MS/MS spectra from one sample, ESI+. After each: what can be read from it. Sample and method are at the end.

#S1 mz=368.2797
mz 57.071 intensity 10 C4H9+
mz 74.097 intensity 100 C4H12N+
mz 81.070 intensity 6 C6H9+
mz 115.069 intensity 4
mz 181.163 intensity 4
mz 195.791 intensity 5
mz 200.115 intensity 5
mz 220.074 intensity 12
mz 310.707 intensity 5
Annotation?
Ion formula C21H38NO4+; adduct and structure open. Eluted at 11.3 min.

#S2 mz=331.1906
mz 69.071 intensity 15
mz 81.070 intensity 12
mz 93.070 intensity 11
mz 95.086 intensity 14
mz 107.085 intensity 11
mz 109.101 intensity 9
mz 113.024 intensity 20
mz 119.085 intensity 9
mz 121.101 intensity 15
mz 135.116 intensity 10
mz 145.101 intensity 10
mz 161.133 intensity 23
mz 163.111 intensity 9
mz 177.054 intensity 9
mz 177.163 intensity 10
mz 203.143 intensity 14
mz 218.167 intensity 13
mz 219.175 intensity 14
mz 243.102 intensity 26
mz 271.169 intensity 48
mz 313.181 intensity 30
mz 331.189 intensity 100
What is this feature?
No annotation. Eluted at 11.3 min.

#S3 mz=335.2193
mz 57.070 intensity 2 C4H9+
mz 67.055 intensity 2 C5H7+
mz 69.070 intensity 3 C5H9+
mz 71.086 intensity 2 C5H11+
mz 81.070 intensity 4 C6H9+
mz 83.086 intensity 2 C6H11+
mz 93.070 intensity 2 C7H9+
mz 95.086 intensity 4 C7H11+
mz 107.086 intensity 3 C8H11+
mz 109.102 intensity 5 C8H13+
mz 119.086 intensity 2 C9H11+
mz 121.101 intensity 3 C9H13+
mz 123.081 intensity 2 C8H11O+
mz 123.117 intensity 2 C9H15+
mz 131.085 intensity 2 C10H11+
mz 135.080 intensity 2 C9H11O+
mz 145.101 intensity 2 C11H13+
mz 161.096 intensity 2 C11H13O+
mz 191.143 intensity 17 C13H19O+
mz 217.159 intensity 12 C15H21O+
mz 317.209 intensity 3 C18H30NaO3+ (loss of H2O)
mz 335.219 intensity 100 precursor
Identity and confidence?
Ion formula C18H32NaO4+; adduct and structure open. This ion alone may not settle the call. Eluted at 11.3 min.

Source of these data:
Sample origin: Chlorogloeopsis fritschii PCC 6912
Instrument: Q Exactive HF
Sample: extract: solid phase extraction; setting: shaking flask culture; material: culture supernatant
Project: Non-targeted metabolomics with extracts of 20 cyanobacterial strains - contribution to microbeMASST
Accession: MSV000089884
